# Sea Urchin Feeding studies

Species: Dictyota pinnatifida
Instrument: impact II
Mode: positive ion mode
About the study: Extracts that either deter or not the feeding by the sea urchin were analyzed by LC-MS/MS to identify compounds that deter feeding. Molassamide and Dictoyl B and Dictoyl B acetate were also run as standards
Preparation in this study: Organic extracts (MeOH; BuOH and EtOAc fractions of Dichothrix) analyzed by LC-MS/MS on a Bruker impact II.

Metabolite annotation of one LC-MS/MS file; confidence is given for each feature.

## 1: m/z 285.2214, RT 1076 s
strong (>30%): 145.1014 285.2217 [C20H29O+ precursor] 157.1015 283.2063 159.1173 105.0698 [C8H9+]
medium (5-30%): 199.1485 127.1118 143.0856 119.0858 [C9H11+] 169.1018 185.1327 171.1168 267.2117 183.1165 131.0854 109.1012 [C8H13+] 81.0698 [C6H9+]
Best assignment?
The ion is C20H29O+.

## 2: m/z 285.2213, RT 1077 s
strong (>30%): 145.1011 285.2213 [C20H29O+ precursor] 157.1012 283.2061 105.0697 [C8H9+] 159.1167
medium (5-30%): 127.1117 143.0852 199.1484 119.0855 [C9H11+] 169.1008 171.1165 185.1328 183.1169 267.2110 [C20H27+] 131.0851 81.0697 [C6H9+] 109.1013 [C8H13+]
What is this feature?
The ion is C20H29O+.

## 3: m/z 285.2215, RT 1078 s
strong (>30%): 145.1009 285.2209 [C20H29O+ precursor] 157.1010 283.2054 159.1166 105.0696 [C8H9+]
medium (5-30%): 127.1115 143.0850 199.1481 119.0853 [C9H11+] 171.1166 169.1012 267.2104 [C20H27+] 130.0774 [C10H10+•] 183.1171 185.1322 109.1010 [C8H13+] 81.0693 [C6H9+]
Annotation?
The ion is C20H29O+.

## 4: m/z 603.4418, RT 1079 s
strong (>30%): 285.2208 [C20H29O+] 283.2051 [C20H27O+] 145.1008 585.4280 [C40H57O3+] 301.2164 [C20H29O2+] 127.1119 157.1008 603.4379 [C40H59O4+ precursor] 109.1009 [C8H13+] 601.4232 567.4168 [C40H55O2+] 159.1165 221.1534 [C14H21O2+] 183.1161 197.1319 133.1012
medium (5-30%): 185.1325 121.1009
Annotation?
The ion is C40H59O4+. Likely class: Prenol lipids.

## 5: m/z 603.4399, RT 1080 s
strong (>30%): 285.2212 [C20H29O+] 283.2053 [C20H27O+] 301.2158 [C20H29O2+] 585.4286 [C40H57O3+] 145.1007 157.1010 127.1115 109.1008 [C8H13+] 603.4388 [C40H59O4+ precursor] 567.4182 [C40H55O2+] 601.4227 159.1167 221.1530 [C14H21O2+]
medium (5-30%): 185.1320 197.1322 171.1169 183.1168 143.0853
Which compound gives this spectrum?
The ion is C40H59O4+. Likely class: Prenol lipids.

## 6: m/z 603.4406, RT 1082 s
strong (>30%): 285.2203 [C20H29O+] 283.2049 [C20H27O+] 585.4281 [C40H57O3+] 301.2161 [C20H29O2+] 145.1012 157.1009 109.1010 [C8H13+] 127.1116 603.4366 [C40H59O4+ precursor] 601.4229 567.4179 [C40H55O2+] 159.1172 197.1324
medium (5-30%): 199.1481 183.1164 143.0850 171.1166 185.1327
Which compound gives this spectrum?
The ion is C40H59O4+.

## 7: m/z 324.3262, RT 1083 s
strong (>30%): 324.3259 [C21H42NO+ precursor]
medium (5-30%): 145.1011 110.0961 [C7H12N+] 159.1162 105.0696 [C8H9+] 96.0812 [C6H10N+] 82.0649 [C5H8N+] 161.1325 [C12H17+]
weak (<5%): 119.0849 [C9H11+] 84.0808 [C5H10N+]
Best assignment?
Best formula C21H41NO as [M+H]+; not identified further.

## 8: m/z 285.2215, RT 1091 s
strong (>30%): 145.1010 285.2211 [C20H29O+ precursor] 157.1010 105.0697 [C8H9+]
medium (5-30%): 159.1168 283.2061 143.0852 127.1114 199.1479 119.0853 [C9H11+] 169.1012 185.1325 131.0849 171.1168 267.2108 [C20H27+] 183.1165 109.1011 [C8H13+] 81.0694 [C6H9+]
Identity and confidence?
The ion is C20H29O+.
